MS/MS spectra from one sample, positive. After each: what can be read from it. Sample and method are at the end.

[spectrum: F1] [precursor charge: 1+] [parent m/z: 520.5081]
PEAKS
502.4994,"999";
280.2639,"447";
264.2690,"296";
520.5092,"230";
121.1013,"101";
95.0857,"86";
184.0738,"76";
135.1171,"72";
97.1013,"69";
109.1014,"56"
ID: Fragments: 502.4994 C34H64NO+, 280.2639 C18H34NO+, 264.2690 C18H34N+. Ion formula C34H66NO2+; adduct and structure open. Likely class: Sphingolipids. Confidence 1.00. Elutes at 53.4 min.

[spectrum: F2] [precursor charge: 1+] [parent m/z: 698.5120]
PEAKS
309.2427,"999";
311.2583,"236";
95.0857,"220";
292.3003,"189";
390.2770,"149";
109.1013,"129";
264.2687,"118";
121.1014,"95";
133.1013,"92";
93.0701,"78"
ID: Peaks explained: 390.2770 C20H41NO4P+, 311.2583 C19H35O3+, 309.2427 C19H33O3+, 292.3003 C20H38N+, 109.1013 C8H13+, 95.0857 C7H11+. Ion formula C39H73NO7P+; adduct and structure open. Likely class: Glycerophospholipids. Confidence 1.00. Elutes at 55.8 min.

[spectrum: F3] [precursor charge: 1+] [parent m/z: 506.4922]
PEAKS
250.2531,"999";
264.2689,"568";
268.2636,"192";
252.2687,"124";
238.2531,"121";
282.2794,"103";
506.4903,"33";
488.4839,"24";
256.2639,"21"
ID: Fragment formulas: 268.2636 C17H34NO+, 264.2689 C18H34N+, 252.2687 C17H34N+, 250.2531 C17H32N+. Lipid: Cer 33:1;O2 (C33H65NO3, [M+H-H2O]+). Sum composition; the individual chains are not resolved. Elutes at 55.8 min.

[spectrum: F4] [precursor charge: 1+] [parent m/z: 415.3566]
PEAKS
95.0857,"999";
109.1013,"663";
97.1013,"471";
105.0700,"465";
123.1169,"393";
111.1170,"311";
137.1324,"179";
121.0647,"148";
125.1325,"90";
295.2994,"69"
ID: Fragment formulas: 109.1013 C8H13+, 105.0700 C8H9+, 97.1013 C7H13+, 95.0857 C7H11+. Tentative composition C28H47O2+. Confidence 0.81. Elutes at 53.2 min.

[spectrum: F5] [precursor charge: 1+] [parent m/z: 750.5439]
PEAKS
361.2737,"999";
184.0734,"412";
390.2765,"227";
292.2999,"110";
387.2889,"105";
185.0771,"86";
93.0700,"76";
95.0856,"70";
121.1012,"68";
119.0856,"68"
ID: Assigned ions: 390.2765 C20H41NO4P+, 361.2737 C23H37O3+, 184.0734 C5H15NO4P+. Ion C43H77NO7P+, likely [M+H]+ of C43H76NO7P; structure open. Likely class: Glycerophospholipids. Confidence 0.98. Elutes at 58.1 min.

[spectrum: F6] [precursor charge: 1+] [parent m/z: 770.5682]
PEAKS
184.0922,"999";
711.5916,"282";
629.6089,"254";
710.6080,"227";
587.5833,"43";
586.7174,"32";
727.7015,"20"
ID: Not annotated. Elutes at 55.8 min.

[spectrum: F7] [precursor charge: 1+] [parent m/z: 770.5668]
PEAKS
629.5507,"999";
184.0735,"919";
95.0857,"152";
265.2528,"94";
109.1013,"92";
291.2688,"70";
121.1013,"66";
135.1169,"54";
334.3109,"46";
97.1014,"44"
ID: Ion formula C43H81NO8P+; adduct and structure open. Likely class: Glycerophospholipids. Confidence 1.00. Elutes at 58.5 min.

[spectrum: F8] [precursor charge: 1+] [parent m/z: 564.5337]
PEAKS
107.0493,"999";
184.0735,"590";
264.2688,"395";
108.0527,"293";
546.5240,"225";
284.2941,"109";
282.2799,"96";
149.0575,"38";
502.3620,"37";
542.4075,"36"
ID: Main product ions: 546.5240 C36H68NO2+, 284.2941 C18H38NO+, 282.2799 C18H36NO+, 264.2688 C18H34N+, 107.0493 C7H7O+. Lipid: Cer 18:1;O2/18:1 (C36H69NO3, [M+H]+). Elutes at 57.7 min.

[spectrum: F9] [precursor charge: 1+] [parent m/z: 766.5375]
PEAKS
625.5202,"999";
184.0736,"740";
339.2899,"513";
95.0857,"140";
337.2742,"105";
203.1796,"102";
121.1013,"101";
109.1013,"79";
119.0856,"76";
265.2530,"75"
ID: Main product ions: 339.2899 C21H39O3+, 184.0736 C5H15NO4P+, 95.0857 C7H11+. Ion formula C43H77NO8P+; adduct and structure open. Likely class: Glycerophospholipids. Confidence 1.00. Elutes at 55.8 min.

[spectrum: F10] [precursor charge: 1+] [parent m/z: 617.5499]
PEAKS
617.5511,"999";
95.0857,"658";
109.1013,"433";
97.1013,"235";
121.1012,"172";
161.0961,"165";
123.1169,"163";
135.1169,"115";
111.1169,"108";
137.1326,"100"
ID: Assigned ions: 109.1013 C8H13+, 95.0857 C7H11+. Ion formula C40H73O4+; adduct and structure open. Likely class: Glycerolipids. Confidence 0.94. Elutes at 53.7 min.

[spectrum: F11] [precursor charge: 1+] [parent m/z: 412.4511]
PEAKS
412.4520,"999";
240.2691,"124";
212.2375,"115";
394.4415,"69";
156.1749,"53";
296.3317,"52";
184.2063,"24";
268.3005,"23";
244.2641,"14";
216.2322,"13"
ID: Ion C27H58NO+, likely [M+H]+ of C27H57NO; structure open. Likely class: Organonitrogen compounds. Confidence 0.88. Elutes at 55.0 min.

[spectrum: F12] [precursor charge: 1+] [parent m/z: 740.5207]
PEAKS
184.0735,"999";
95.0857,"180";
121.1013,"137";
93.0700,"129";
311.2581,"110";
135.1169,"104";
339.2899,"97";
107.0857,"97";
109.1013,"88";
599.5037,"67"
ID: Fragments: 311.2581 C19H35O3+, 184.0735 C5H15NO4P+, 135.1169 C10H15+, 121.1013 C9H13+, 95.0857 C7H11+, 93.0700 C7H9+. Ion formula C41H75NO8P+; adduct and structure open. Likely class: Glycerophospholipids. Confidence 1.00. Elutes at 55.1 min.

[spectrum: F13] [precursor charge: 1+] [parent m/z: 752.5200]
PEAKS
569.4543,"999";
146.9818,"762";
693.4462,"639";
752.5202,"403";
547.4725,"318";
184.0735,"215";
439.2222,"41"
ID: Ion C40H76NNaO8P+, likely [M+Na]+ of C40H76NO8P; structure open. Likely class: Glycerophospholipids. Confidence 0.98. Elutes at 51.5 min.

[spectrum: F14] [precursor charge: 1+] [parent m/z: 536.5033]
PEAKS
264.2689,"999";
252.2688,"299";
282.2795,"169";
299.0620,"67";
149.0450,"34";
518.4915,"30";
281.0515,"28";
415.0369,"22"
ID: Fragments are those of a ceramide. Mass fits Cer 18:1;O2/16:1, C34H65NO3, as [M+H]+. Double-bond positions are not determined. Elutes at 55.6 min.

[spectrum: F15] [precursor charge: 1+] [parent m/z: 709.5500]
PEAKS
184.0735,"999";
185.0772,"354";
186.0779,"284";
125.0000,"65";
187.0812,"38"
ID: Not annotated. Elutes at 53.3 min.

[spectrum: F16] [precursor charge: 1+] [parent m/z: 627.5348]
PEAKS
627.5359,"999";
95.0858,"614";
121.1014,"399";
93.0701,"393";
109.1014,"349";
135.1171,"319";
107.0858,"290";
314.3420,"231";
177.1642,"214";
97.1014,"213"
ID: Main product ions: 121.1014 C9H13+, 95.0858 C7H11+, 93.0701 C7H9+. Ion C41H71O4+, likely [M+H-H2O]+ of C41H72O5; structure open. Likely class: Glycerolipids. Confidence 0.99. Elutes at 50.3 min.

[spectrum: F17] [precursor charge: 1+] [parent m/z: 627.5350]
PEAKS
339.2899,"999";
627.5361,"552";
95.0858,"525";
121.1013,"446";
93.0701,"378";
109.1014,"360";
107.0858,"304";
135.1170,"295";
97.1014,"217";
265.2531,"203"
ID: Peaks explained: 339.2899 C21H39O3+, 121.1013 C9H13+, 95.0858 C7H11+. Ion C41H71O4+, likely [M+H-H2O]+ of C41H72O5; structure open. Likely class: Glycerolipids. Confidence 0.95. Elutes at 51.4 min.

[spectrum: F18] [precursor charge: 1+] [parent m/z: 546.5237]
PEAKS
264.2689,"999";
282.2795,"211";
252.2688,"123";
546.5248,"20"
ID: Assigned ions: 282.2795 C18H36NO+, 264.2689 C18H34N+. Ion formula C36H68NO2+; adduct and structure open. Likely class: Sphingolipids. Confidence 1.00. Elutes at 57.6 min.

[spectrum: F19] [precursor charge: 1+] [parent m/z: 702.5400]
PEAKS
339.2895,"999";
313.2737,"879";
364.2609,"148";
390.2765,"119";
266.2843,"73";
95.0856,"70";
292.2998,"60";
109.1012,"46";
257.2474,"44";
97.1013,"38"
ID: Fragments: 390.2765 C20H41NO4P+, 364.2609 C18H39NO4P+, 339.2895 C21H39O3+, 313.2737 C19H37O3+, 266.2843 C18H36N+, 95.0856 C7H11+. Ion formula C39H77NO7P+; adduct and structure open. Likely class: Glycerophospholipids. Confidence 0.99. Elutes at 58.7 min.

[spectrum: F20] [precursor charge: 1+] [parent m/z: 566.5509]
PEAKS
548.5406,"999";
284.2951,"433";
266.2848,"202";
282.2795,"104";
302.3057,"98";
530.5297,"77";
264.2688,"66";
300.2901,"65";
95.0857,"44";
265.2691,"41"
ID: Fragments: 548.5406 C36H70NO2+, 284.2951 C18H38NO+, 266.2848 C18H36N+. Ion C36H72NO3+, likely [M+H]+ of C36H71NO3; structure open. Likely class: Sphingolipids. Confidence 0.97. Elutes at 58.7 min.

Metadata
Organism: Homo sapiens
Acquired on: LTQ Orbitrap Velos
Preparation in this study: MPLEx chloroform/methanol extraction of cells; lipid (organic) phase dried and analysed by reversed-phase LC-MS/MS on LTQ Orbitrap Velos, positive mode, HSS T3 column.
Extract: MPLEx chloroform/methanol, lipid phase
Material: primary human airway epithelial cells
Method: lipidomics, positive mode, LC-MS/MS, LTQ Orbitrap Velos
Time: 36 h
Treatment: mock infection
Title: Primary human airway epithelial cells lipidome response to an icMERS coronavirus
